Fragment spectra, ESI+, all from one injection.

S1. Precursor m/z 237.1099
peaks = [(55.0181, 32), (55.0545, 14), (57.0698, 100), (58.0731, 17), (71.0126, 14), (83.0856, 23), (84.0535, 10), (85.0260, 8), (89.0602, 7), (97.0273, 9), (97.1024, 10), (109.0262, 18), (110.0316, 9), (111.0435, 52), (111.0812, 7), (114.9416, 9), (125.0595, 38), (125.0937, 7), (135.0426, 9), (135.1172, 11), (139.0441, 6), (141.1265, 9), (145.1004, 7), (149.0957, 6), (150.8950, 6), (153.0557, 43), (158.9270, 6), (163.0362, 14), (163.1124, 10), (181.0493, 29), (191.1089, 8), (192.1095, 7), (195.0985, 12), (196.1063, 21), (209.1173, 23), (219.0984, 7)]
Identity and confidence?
Ion formula C13H17O4+; adduct and structure open. Eluted at 5.8 min.
Assigned peaks: m/z 209.1173 C12H17O3+ loss of CO; m/z 181.0493 C9H9O4+ loss of C4H8; m/z 163.1124 C11H15O+ loss of C2H2O3; m/z 153.0557 C8H9O3+ loss of C5H8O; m/z 149.0957 C10H13O+ loss of C3H4O3; m/z 145.1004 C11H13+ loss of C2H4O4; m/z 135.1172 C10H15+ loss of C3H2O4; m/z 125.0595 C7H9O2+ loss of C6H8O2; m/z 111.0812 C7H11O+ loss of C6H6O3; m/z 111.0435 C6H7O2+ loss of C7H10O2; m/z 89.0602 C4H9O2+ loss of C9H8O2; m/z 83.0856 C6H11+ loss of C7H6O4; m/z 71.0126 C3H3O2+ loss of C10H14O2; m/z 57.0698 C4H9+ loss of C9H8O4; m/z 55.0545 C4H7+ loss of C9H10O4; m/z 55.0181 C3H3O+ loss of C10H14O3

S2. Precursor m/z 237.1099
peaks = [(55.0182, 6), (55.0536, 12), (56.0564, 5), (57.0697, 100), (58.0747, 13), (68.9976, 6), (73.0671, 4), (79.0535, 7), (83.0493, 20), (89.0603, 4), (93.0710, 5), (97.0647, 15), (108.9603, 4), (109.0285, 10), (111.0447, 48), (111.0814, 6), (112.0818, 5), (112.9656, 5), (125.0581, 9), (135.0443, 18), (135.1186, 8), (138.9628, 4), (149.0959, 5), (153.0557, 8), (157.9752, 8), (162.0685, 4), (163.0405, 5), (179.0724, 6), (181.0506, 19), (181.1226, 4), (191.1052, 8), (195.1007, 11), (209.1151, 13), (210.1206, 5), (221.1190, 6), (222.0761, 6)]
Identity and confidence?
Ion formula C13H17O4+; adduct and structure open. Eluted at 6.2 min.
Assigned peaks: m/z 181.1226 C11H17O2+ loss of C2O2; m/z 181.0506 C9H9O4+ loss of C4H8; m/z 153.0557 C8H9O3+ loss of C5H8O; m/z 149.0959 C10H13O+ loss of C3H4O3; m/z 135.0443 C8H7O2+ loss of C5H10O2; m/z 111.0814 C7H11O+ loss of C6H6O3; m/z 111.0447 C6H7O2+ loss of C7H10O2; m/z 109.0285 C6H5O2+ loss of C7H12O2; m/z 97.0647 C6H9O+ loss of C7H8O3; m/z 93.0710 C7H9+ loss of C6H8O4; m/z 89.0603 C4H9O2+ loss of C9H8O2; m/z 83.0493 C5H7O+ loss of C8H10O3; m/z 79.0535 C6H7+ loss of C7H10O4; m/z 68.9976 C3HO2+ loss of C10H16O2; m/z 57.0697 C4H9+ loss of C9H8O4; m/z 55.0536 C4H7+ loss of C9H10O4; m/z 55.0182 C3H3O+ loss of C10H14O3

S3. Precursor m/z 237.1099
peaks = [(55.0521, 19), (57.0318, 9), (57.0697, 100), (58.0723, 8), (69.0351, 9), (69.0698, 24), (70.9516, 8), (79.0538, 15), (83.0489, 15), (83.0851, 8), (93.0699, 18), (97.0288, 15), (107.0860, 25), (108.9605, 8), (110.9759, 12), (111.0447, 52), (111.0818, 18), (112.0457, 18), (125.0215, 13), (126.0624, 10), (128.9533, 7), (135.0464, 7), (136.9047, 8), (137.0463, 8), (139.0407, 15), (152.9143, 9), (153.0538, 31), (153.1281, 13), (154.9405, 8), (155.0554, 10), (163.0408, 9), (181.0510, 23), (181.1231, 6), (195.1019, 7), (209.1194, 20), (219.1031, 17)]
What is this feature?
Ion formula C13H17O4+; adduct and structure open. Eluted at 6.2 min.
Assigned peaks: m/z 195.1019 C11H15O3+ loss of C2H2O; m/z 181.1231 C11H17O2+ loss of C2O2; m/z 153.1281 C10H17O+ loss of C3O3; m/z 153.0538 C8H9O3+ loss of C5H8O; m/z 111.0447 C6H7O2+ loss of C7H10O2; m/z 107.0860 C8H11+ loss of C5H6O4; m/z 97.0288 C5H5O2+ loss of C8H12O2; m/z 93.0699 C7H9+ loss of C6H8O4; m/z 83.0851 C6H11+ loss of C7H6O4; m/z 83.0489 C5H7O+ loss of C8H10O3; m/z 79.0538 C6H7+ loss of C7H10O4; m/z 69.0698 C5H9+ loss of C8H8O4; m/z 57.0697 C4H9+ loss of C9H8O4

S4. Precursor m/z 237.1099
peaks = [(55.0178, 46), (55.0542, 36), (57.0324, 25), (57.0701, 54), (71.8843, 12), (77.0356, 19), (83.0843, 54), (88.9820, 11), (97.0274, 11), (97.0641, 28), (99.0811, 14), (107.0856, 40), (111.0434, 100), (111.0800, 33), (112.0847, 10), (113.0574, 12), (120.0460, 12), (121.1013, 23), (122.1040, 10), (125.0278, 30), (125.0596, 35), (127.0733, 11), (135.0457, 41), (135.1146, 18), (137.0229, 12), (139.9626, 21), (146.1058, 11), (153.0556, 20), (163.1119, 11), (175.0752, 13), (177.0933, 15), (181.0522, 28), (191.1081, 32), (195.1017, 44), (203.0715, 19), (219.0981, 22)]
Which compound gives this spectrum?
Ion formula C13H17O4+; adduct and structure open. Eluted at 6.3 min.
Ranked candidates for C13H16O4 [M+H]+: O=C1CCCC(=O)C1CC1C(=O)CCCC1=O 0.19; 3-cyclohexyloxy-4-hydroxybenzoic acid, O=C(O)c1ccc(O)c(OC2CCCCC2)c1 0.05; none of these 0.76
Assigned peaks: m/z 203.0715 C12H11O3+ loss of CH6O; m/z 195.1017 C11H15O3+ loss of C2H2O; m/z 175.0752 C11H11O2+ loss of C2H6O2; m/z 163.1119 C11H15O+ loss of C2H2O3; m/z 153.0556 C8H9O3+ loss of C5H8O; m/z 137.0229 C7H5O3+ loss of C6H12O; m/z 125.0596 C7H9O2+ loss of C6H8O2; m/z 121.1013 C9H13+ loss of C4H4O4; m/z 111.0800 C7H11O+ loss of C6H6O3; m/z 111.0434 C6H7O2+ loss of C7H10O2; m/z 107.0856 C8H11+ loss of C5H6O4; m/z 99.0811 C6H11O+ loss of C7H6O3; m/z 97.0641 C6H9O+ loss of C7H8O3; m/z 57.0701 C4H9+ loss of C9H8O4; m/z 55.0542 C4H7+ loss of C9H10O4; m/z 55.0178 C3H3O+ loss of C10H14O3

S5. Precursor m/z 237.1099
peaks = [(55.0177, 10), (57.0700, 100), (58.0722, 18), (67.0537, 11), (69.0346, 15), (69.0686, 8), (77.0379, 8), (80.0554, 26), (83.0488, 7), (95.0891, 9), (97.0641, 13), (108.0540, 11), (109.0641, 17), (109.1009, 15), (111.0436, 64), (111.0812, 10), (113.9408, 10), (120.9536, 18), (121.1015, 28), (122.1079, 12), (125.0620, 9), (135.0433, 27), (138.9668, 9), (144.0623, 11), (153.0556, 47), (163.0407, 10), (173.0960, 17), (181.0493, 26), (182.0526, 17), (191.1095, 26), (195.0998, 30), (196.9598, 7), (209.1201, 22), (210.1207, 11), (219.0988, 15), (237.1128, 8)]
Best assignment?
Ion formula C13H17O4+; adduct and structure open. Eluted at 6.6 min.
Assigned peaks: m/z 237.1128 C13H17O4+ precursor; m/z 181.0493 C9H9O4+ loss of C4H8; m/z 173.0960 C12H13O+ loss of CH2O2 + H2O; m/z 153.0556 C8H9O3+ loss of C5H8O; m/z 135.0433 C8H7O2+ loss of C5H10O2; m/z 121.1015 C9H13+ loss of C4H4O4; m/z 111.0812 C7H11O+ loss of C6H6O3; m/z 111.0436 C6H7O2+ loss of C7H10O2; m/z 109.1009 C8H13+ loss of C5H4O4; m/z 109.0641 C7H9O+ loss of C6H8O3; m/z 97.0641 C6H9O+ loss of C7H8O3; m/z 83.0488 C5H7O+ loss of C8H10O3; m/z 77.0379 C6H5+ loss of C7H12O4; m/z 67.0537 C5H7+ loss of C8H10O4; m/z 57.0700 C4H9+ loss of C9H8O4; m/z 55.0177 C3H3O+ loss of C10H14O3

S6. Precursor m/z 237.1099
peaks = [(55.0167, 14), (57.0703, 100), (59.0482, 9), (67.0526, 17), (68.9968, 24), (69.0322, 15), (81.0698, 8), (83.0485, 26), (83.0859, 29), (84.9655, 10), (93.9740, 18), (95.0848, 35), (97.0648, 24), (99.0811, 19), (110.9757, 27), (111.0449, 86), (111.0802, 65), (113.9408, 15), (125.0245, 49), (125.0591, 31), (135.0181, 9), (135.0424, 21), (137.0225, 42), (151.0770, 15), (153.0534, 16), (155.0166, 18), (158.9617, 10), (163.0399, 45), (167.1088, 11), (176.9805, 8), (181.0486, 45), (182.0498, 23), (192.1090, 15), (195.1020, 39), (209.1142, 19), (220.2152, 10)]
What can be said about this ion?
Ion formula C13H17O4+; adduct and structure open. Eluted at 6.6 min.
Assigned peaks: m/z 195.1020 C11H15O3+ loss of C2H2O; m/z 163.0399 C9H7O3+ loss of C4H10O; m/z 137.0225 C7H5O3+ loss of C6H12O; m/z 125.0591 C7H9O2+ loss of C6H8O2; m/z 111.0802 C7H11O+ loss of C6H6O3; m/z 111.0449 C6H7O2+ loss of C7H10O2; m/z 99.0811 C6H11O+ loss of C7H6O3; m/z 97.0648 C6H9O+ loss of C7H8O3; m/z 95.0848 C7H11+ loss of C6H6O4; m/z 83.0859 C6H11+ loss of C7H6O4; m/z 83.0485 C5H7O+ loss of C8H10O3; m/z 81.0698 C6H9+ loss of C7H8O4; m/z 68.9968 C3HO2+ loss of C10H16O2; m/z 59.0482 C3H7O+ loss of C10H10O3; m/z 57.0703 C4H9+ loss of C9H8O4

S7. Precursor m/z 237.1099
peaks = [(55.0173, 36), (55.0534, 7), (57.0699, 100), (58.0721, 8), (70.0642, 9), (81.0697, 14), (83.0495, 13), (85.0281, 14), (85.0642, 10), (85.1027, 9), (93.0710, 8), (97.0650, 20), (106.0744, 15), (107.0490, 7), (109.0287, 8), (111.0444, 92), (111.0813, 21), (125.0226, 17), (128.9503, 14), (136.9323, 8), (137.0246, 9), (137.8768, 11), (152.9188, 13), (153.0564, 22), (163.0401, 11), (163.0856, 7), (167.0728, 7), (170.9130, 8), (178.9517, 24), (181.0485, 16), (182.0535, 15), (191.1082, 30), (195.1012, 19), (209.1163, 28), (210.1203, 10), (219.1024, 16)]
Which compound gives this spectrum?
Ion formula C13H17O4+; adduct and structure open. Eluted at 6.7 min.
Assigned peaks: m/z 219.1024 C13H15O3+ loss of H2O; m/z 209.1163 C12H17O3+ loss of CO; m/z 195.1012 C11H15O3+ loss of C2H2O; m/z 163.0401 C9H7O3+ loss of C4H10O; m/z 125.0226 C6H5O3+ loss of C7H12O; m/z 111.0813 C7H11O+ loss of C6H6O3; m/z 111.0444 C6H7O2+ loss of C7H10O2; m/z 109.0287 C6H5O2+ loss of C7H12O2; m/z 107.0490 C7H7O+ loss of C6H10O3; m/z 97.0650 C6H9O+ loss of C7H8O3; m/z 85.0642 C5H9O+ loss of C8H8O3; m/z 85.0281 C4H5O2+ loss of C9H12O2; m/z 83.0495 C5H7O+ loss of C8H10O3; m/z 81.0697 C6H9+ loss of C7H8O4; m/z 57.0699 C4H9+ loss of C9H8O4; m/z 55.0534 C4H7+ loss of C9H10O4; m/z 55.0173 C3H3O+ loss of C10H14O3

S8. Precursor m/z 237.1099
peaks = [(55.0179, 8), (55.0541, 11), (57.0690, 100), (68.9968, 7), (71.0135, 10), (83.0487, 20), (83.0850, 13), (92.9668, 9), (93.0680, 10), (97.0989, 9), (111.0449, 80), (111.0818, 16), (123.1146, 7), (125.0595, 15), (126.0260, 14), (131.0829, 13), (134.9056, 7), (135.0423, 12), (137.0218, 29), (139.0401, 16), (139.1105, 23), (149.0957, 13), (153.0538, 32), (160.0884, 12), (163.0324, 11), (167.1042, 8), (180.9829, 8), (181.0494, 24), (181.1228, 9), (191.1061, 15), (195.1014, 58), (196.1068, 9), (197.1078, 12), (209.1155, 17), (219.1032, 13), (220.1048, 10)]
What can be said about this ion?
Ion formula C13H17O4+; adduct and structure open. Eluted at 7.1 min.
Ranked candidates for C13H16O4 [M+H]+: COc1cc2c(cc1OC)C(=O)CC(C)(C)O2 0.12; none of these 0.88
Assigned peaks: m/z 195.1014 C11H15O3+ loss of C2H2O; m/z 191.1061 C12H15O2+ loss of CH2O2; m/z 181.1228 C11H17O2+ loss of C2O2; m/z 181.0494 C9H9O4+ loss of C4H8; m/z 160.0884 C11H12O+•; m/z 149.0957 C10H13O+ loss of C3H4O3; m/z 139.0401 C7H7O3+ loss of C6H10O; m/z 125.0595 C7H9O2+ loss of C6H8O2; m/z 111.0449 C6H7O2+ loss of C7H10O2; m/z 83.0850 C6H11+ loss of C7H6O4; m/z 83.0487 C5H7O+ loss of C8H10O3; m/z 71.0135 C3H3O2+ loss of C10H14O2; m/z 68.9968 C3HO2+ loss of C10H16O2; m/z 57.0690 C4H9+ loss of C9H8O4; m/z 55.0541 C4H7+ loss of C9H10O4; m/z 55.0179 C3H3O+ loss of C10H14O3

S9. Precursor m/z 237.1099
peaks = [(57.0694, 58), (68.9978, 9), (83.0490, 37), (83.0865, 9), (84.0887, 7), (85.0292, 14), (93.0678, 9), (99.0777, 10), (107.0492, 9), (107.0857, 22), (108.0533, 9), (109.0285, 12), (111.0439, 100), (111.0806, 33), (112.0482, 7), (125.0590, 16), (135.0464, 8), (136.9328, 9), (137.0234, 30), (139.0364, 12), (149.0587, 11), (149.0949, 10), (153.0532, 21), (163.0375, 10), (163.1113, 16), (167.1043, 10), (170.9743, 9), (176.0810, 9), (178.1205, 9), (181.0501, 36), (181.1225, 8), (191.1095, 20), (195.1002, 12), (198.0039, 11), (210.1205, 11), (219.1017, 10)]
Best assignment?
Ion formula C13H17O4+; adduct and structure open. Eluted at 7.2 min.
Ranked candidates for C13H16O4 [M+H]+: COc1cc2c(cc1OC)C(=O)CC(C)(C)O2 0.08; Ethyl vanillin isobutyrate, CCOc1cc(C=O)ccc1OC(=O)C(C)C 0.04; none of these 0.88
Assigned peaks: m/z 219.1017 C13H15O3+ loss of H2O; m/z 181.1225 C11H17O2+ loss of C2O2; m/z 181.0501 C9H9O4+ loss of C4H8; m/z 163.1113 C11H15O+ loss of C2H2O3; m/z 137.0234 C7H5O3+ loss of C6H12O; m/z 125.0590 C7H9O2+ loss of C6H8O2; m/z 111.0806 C7H11O+ loss of C6H6O3; m/z 111.0439 C6H7O2+ loss of C7H10O2; m/z 109.0285 C6H5O2+ loss of C7H12O2; m/z 107.0857 C8H11+ loss of C5H6O4; m/z 107.0492 C7H7O+ loss of C6H10O3; m/z 85.0292 C4H5O2+ loss of C9H12O2; m/z 83.0865 C6H11+ loss of C7H6O4; m/z 83.0490 C5H7O+ loss of C8H10O3; m/z 68.9978 C3HO2+ loss of C10H16O2; m/z 57.0694 C4H9+ loss of C9H8O4

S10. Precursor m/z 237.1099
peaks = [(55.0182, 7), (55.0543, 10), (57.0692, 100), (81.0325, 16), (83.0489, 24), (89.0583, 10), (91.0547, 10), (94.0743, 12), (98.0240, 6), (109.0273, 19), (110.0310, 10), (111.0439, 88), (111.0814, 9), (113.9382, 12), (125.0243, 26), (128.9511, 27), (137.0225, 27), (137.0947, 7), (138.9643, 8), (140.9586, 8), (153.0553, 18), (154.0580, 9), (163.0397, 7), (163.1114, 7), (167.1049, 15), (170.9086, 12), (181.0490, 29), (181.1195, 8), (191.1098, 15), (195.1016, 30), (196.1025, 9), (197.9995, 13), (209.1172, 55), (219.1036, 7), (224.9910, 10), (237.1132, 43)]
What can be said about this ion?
Ion formula C13H17O4+; adduct and structure open. Eluted at 7.3 min.
Ranked candidates for C13H16O4 [M+H]+: COc1cc2c(cc1OC)C(=O)CC(C)(C)O2 0.11; none of these 0.89
Assigned peaks: m/z 237.1132 C13H17O4+ precursor; m/z 209.1172 C12H17O3+ loss of CO; m/z 195.1016 C11H15O3+ loss of C2H2O; m/z 181.0490 C9H9O4+ loss of C4H8; m/z 163.1114 C11H15O+ loss of C2H2O3; m/z 163.0397 C9H7O3+ loss of C4H10O; m/z 153.0553 C8H9O3+ loss of C5H8O; m/z 137.0225 C7H5O3+ loss of C6H12O; m/z 125.0243 C6H5O3+ loss of C7H12O; m/z 111.0814 C7H11O+ loss of C6H6O3; m/z 111.0439 C6H7O2+ loss of C7H10O2; m/z 91.0547 C7H7+ loss of C6H10O4; m/z 83.0489 C5H7O+ loss of C8H10O3; m/z 57.0692 C4H9+ loss of C9H8O4; m/z 55.0543 C4H7+ loss of C9H10O4; m/z 55.0182 C3H3O+ loss of C10H14O3

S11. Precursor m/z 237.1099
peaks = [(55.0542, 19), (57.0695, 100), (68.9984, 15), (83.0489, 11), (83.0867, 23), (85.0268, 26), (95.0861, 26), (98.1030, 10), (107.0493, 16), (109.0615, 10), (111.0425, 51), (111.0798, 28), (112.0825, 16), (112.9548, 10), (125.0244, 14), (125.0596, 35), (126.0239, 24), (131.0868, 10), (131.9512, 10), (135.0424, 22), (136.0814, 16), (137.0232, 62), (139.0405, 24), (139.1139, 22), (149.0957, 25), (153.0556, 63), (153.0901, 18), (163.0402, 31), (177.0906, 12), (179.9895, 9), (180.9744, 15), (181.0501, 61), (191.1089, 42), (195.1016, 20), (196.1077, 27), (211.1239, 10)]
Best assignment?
Ion formula C13H17O4+; adduct and structure open. Eluted at 7.6 min.
Ranked candidates for C13H16O4 [M+H]+: COc1cc2c(cc1OC)C(=O)CC(C)(C)O2 0.14; CC(=O)c1c(O)cc(O)c(CC=C(C)C)c1O 0.03; CC(=O)c1cc(O)c(O)c(C(=O)CC(C)C)c1 (in silico) 0.03; none of these 0.80
Assigned peaks: m/z 195.1016 C11H15O3+ loss of C2H2O; m/z 181.0501 C9H9O4+ loss of C4H8; m/z 177.0906 C11H13O2+ loss of C2H4O2; m/z 153.0556 C8H9O3+ loss of C5H8O; m/z 149.0957 C10H13O+ loss of C3H4O3; m/z 137.0232 C7H5O3+ loss of C6H12O; m/z 125.0596 C7H9O2+ loss of C6H8O2; m/z 125.0244 C6H5O3+ loss of C7H12O; m/z 111.0798 C7H11O+ loss of C6H6O3; m/z 107.0493 C7H7O+ loss of C6H10O3; m/z 95.0861 C7H11+ loss of C6H6O4; m/z 83.0489 C5H7O+ loss of C8H10O3; m/z 57.0695 C4H9+ loss of C9H8O4; m/z 55.0542 C4H7+ loss of C9H10O4

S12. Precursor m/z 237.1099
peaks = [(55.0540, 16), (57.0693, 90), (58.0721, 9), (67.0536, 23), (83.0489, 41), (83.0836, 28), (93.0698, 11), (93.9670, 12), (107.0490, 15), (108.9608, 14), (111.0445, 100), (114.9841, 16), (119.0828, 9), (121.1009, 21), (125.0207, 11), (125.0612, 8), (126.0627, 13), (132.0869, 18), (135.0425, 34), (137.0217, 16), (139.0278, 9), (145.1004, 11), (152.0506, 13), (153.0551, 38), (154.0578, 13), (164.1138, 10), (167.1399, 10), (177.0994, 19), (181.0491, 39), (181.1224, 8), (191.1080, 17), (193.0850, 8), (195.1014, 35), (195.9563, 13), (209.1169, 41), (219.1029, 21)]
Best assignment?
Ion formula C13H17O4+; adduct and structure open. Eluted at 7.7 min.
Assigned peaks: m/z 219.1029 C13H15O3+ loss of H2O; m/z 209.1169 C12H17O3+ loss of CO; m/z 195.1014 C11H15O3+ loss of C2H2O; m/z 181.1224 C11H17O2+ loss of C2O2; m/z 181.0491 C9H9O4+ loss of C4H8; m/z 153.0551 C8H9O3+ loss of C5H8O; m/z 145.1004 C11H13+ loss of C2H4O4; m/z 121.1009 C9H13+ loss of C4H4O4; m/z 111.0445 C6H7O2+ loss of C7H10O2; m/z 107.0490 C7H7O+ loss of C6H10O3; m/z 93.0698 C7H9+ loss of C6H8O4; m/z 83.0489 C5H7O+ loss of C8H10O3; m/z 67.0536 C5H7+ loss of C8H10O4; m/z 57.0693 C4H9+ loss of C9H8O4; m/z 55.0540 C4H7+ loss of C9H10O4

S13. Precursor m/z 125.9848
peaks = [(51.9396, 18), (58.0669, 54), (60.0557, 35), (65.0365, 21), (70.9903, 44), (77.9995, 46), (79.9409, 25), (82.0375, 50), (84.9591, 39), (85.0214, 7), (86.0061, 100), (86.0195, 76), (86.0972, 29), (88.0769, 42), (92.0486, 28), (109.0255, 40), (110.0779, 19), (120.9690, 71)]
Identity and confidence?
Unknown. Eluted at 7.8 min.

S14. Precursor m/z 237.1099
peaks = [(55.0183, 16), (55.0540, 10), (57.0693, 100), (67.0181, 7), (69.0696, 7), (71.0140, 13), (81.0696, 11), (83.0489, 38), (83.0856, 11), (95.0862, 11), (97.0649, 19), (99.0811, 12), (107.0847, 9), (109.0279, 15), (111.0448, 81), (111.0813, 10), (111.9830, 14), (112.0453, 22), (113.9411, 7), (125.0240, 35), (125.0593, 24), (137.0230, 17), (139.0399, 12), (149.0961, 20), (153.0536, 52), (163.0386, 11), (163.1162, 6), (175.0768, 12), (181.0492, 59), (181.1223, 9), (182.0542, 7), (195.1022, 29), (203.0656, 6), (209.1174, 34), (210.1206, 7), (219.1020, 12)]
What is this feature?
Ion formula C13H17O4+; adduct and structure open. Eluted at 7.9 min.
Assigned peaks: m/z 219.1020 C13H15O3+ loss of H2O; m/z 209.1174 C12H17O3+ loss of CO; m/z 195.1022 C11H15O3+ loss of C2H2O; m/z 181.1223 C11H17O2+ loss of C2O2; m/z 181.0492 C9H9O4+ loss of C4H8; m/z 163.0386 C9H7O3+ loss of C4H10O; m/z 149.0961 C10H13O+ loss of C3H4O3; m/z 139.0399 C7H7O3+ loss of C6H10O; m/z 137.0230 C7H5O3+ loss of C6H12O; m/z 125.0593 C7H9O2+ loss of C6H8O2; m/z 125.0240 C6H5O3+ loss of C7H12O; m/z 111.0813 C7H11O+ loss of C6H6O3; m/z 111.0448 C6H7O2+ loss of C7H10O2; m/z 109.0279 C6H5O2+ loss of C7H12O2; m/z 107.0847 C8H11+ loss of C5H6O4; m/z 99.0811 C6H11O+ loss of C7H6O3; m/z 97.0649 C6H9O+ loss of C7H8O3; m/z 95.0862 C7H11+ loss of C6H6O4; m/z 83.0856 C6H11+ loss of C7H6O4; m/z 83.0489 C5H7O+ loss of C8H10O3; m/z 81.0696 C6H9+ loss of C7H8O4; m/z 69.0696 C5H9+ loss of C8H8O4; m/z 67.0181 C4H3O+ loss of C9H14O3; m/z 57.0693 C4H9+ loss of C9H8O4; m/z 55.0540 C4H7+ loss of C9H10O4; m/z 55.0183 C3H3O+ loss of C10H14O3

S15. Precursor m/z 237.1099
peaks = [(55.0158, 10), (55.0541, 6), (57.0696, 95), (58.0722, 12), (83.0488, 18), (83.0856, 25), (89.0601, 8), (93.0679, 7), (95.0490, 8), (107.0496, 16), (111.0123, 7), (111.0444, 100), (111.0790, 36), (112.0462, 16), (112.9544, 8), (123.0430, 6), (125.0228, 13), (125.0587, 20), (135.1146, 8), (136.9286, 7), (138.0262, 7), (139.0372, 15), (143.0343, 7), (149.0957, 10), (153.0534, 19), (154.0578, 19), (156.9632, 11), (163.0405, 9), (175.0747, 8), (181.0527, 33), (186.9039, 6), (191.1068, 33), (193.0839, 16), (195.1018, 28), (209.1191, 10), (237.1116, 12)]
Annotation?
Ion formula C13H17O4+; adduct and structure open. Eluted at 8.2 min.
Ranked candidates for C13H16O4 [M+H]+: butyl 4-acetyloxybenzoate, CCCCOC(=O)c1ccc(OC(C)=O)cc1 0.04; Ethyl vanillin isobutyrate, CCOc1cc(C=O)ccc1OC(=O)C(C)C 0.04; COc1cc2c(cc1OC)C(=O)CC(C)(C)O2 0.03; none of these 0.89
Assigned peaks: m/z 237.1116 C13H17O4+ precursor; m/z 195.1018 C11H15O3+ loss of C2H2O; m/z 191.1068 C12H15O2+ loss of CH2O2; m/z 175.0747 C11H11O2+ loss of C2H6O2; m/z 149.0957 C10H13O+ loss of C3H4O3; m/z 143.0343 C6H7O4+ loss of C7H10; m/z 125.0228 C6H5O3+ loss of C7H12O; m/z 111.0444 C6H7O2+ loss of C7H10O2; m/z 107.0496 C7H7O+ loss of C6H10O3; m/z 95.0490 C6H7O+ loss of C7H10O3; m/z 89.0601 C4H9O2+ loss of C9H8O2; m/z 83.0856 C6H11+ loss of C7H6O4; m/z 83.0488 C5H7O+ loss of C8H10O3; m/z 57.0696 C4H9+ loss of C9H8O4; m/z 55.0541 C4H7+ loss of C9H10O4

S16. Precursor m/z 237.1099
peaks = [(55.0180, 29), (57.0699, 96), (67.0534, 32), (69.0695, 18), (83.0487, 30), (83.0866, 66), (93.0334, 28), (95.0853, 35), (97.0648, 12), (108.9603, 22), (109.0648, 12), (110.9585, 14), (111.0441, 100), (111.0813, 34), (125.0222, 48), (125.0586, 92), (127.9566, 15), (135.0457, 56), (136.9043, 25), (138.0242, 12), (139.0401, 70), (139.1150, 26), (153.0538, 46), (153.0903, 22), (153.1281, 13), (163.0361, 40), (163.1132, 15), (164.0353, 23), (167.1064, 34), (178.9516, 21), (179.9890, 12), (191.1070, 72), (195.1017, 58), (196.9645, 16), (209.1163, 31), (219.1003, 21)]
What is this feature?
Ion formula C13H17O4+; adduct and structure open. Eluted at 8.2 min.
Assigned peaks: m/z 195.1017 C11H15O3+ loss of C2H2O; m/z 191.1070 C12H15O2+ loss of CH2O2; m/z 167.1064 C10H15O2+ loss of C3H2O2; m/z 153.1281 C10H17O+ loss of C3O3; m/z 153.0903 C9H13O2+ loss of C4H4O2; m/z 153.0538 C8H9O3+ loss of C5H8O; m/z 139.0401 C7H7O3+ loss of C6H10O; m/z 111.0813 C7H11O+ loss of C6H6O3; m/z 111.0441 C6H7O2+ loss of C7H10O2; m/z 109.0648 C7H9O+ loss of C6H8O3; m/z 97.0648 C6H9O+ loss of C7H8O3; m/z 95.0853 C7H11+ loss of C6H6O4; m/z 93.0334 C6H5O+ loss of C7H12O3; m/z 83.0866 C6H11+ loss of C7H6O4; m/z 83.0487 C5H7O+ loss of C8H10O3; m/z 69.0695 C5H9+ loss of C8H8O4; m/z 67.0534 C5H7+ loss of C8H10O4; m/z 57.0699 C4H9+ loss of C9H8O4; m/z 55.0180 C3H3O+ loss of C10H14O3

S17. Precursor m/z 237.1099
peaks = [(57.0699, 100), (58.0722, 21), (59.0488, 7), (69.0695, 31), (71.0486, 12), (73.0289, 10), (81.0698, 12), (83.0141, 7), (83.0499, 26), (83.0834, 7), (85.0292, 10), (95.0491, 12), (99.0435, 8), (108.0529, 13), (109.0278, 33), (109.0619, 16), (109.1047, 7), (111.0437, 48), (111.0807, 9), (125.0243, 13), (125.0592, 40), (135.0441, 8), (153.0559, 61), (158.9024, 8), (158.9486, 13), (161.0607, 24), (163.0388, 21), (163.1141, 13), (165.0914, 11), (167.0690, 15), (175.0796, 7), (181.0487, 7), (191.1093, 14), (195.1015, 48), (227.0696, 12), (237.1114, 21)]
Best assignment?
Ion formula C13H17O4+; adduct and structure open. Eluted at 8.2 min.
Assigned peaks: m/z 237.1114 C13H17O4+ precursor; m/z 195.1015 C11H15O3+ loss of C2H2O; m/z 165.0914 C10H13O2+ loss of C3H4O2; m/z 163.0388 C9H7O3+ loss of C4H10O; m/z 161.0607 C10H9O2+ loss of C3H8O2; m/z 135.0441 C8H7O2+ loss of C5H10O2; m/z 125.0592 C7H9O2+ loss of C6H8O2; m/z 125.0243 C6H5O3+ loss of C7H12O; m/z 111.0807 C7H11O+ loss of C6H6O3; m/z 111.0437 C6H7O2+ loss of C7H10O2; m/z 109.0278 C6H5O2+ loss of C7H12O2; m/z 99.0435 C5H7O2+ loss of C8H10O2; m/z 95.0491 C6H7O+ loss of C7H10O3; m/z 85.0292 C4H5O2+ loss of C9H12O2; m/z 83.0499 C5H7O+ loss of C8H10O3; m/z 81.0698 C6H9+ loss of C7H8O4; m/z 73.0289 C3H5O2+ loss of C10H12O2; m/z 71.0486 C4H7O+ loss of C9H10O3; m/z 69.0695 C5H9+ loss of C8H8O4; m/z 59.0488 C3H7O+ loss of C10H10O3; m/z 57.0699 C4H9+ loss of C9H8O4

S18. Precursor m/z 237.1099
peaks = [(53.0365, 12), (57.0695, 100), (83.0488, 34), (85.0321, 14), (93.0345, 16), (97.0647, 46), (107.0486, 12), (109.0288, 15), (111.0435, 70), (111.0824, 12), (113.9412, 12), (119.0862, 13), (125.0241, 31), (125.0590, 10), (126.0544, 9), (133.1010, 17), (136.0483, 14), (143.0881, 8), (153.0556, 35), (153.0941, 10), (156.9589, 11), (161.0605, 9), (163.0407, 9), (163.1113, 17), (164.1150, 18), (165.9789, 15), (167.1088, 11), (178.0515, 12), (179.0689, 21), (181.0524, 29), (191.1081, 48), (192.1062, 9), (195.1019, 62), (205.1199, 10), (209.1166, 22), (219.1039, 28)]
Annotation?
Ion formula C13H17O4+; adduct and structure open. Eluted at 8.3 min.
Ranked candidates for C13H16O4 [M+H]+: COc1cc2c(cc1OC)C(=O)CC(C)(C)O2 0.19; none of these 0.81
Assigned peaks: m/z 209.1166 C12H17O3+ loss of CO; m/z 195.1019 C11H15O3+ loss of C2H2O; m/z 163.1113 C11H15O+ loss of C2H2O3; m/z 161.0605 C10H9O2+ loss of C3H8O2; m/z 153.0556 C8H9O3+ loss of C5H8O; m/z 133.1010 C10H13+ loss of C3H4O4; m/z 125.0590 C7H9O2+ loss of C6H8O2; m/z 125.0241 C6H5O3+ loss of C7H12O; m/z 119.0862 C9H11+ loss of C4H6O4; m/z 111.0435 C6H7O2+ loss of C7H10O2; m/z 109.0288 C6H5O2+ loss of C7H12O2; m/z 107.0486 C7H7O+ loss of C6H10O3; m/z 97.0647 C6H9O+ loss of C7H8O3; m/z 93.0345 C6H5O+ loss of C7H12O3; m/z 83.0488 C5H7O+ loss of C8H10O3; m/z 57.0695 C4H9+ loss of C9H8O4

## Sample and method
Organism or sample type: Streptomyces sp.
Strain: CBMAI 2043
Material: culture broth
Dataset: Endophytic Streptomyces sp. CBMAI 2043
MassIVE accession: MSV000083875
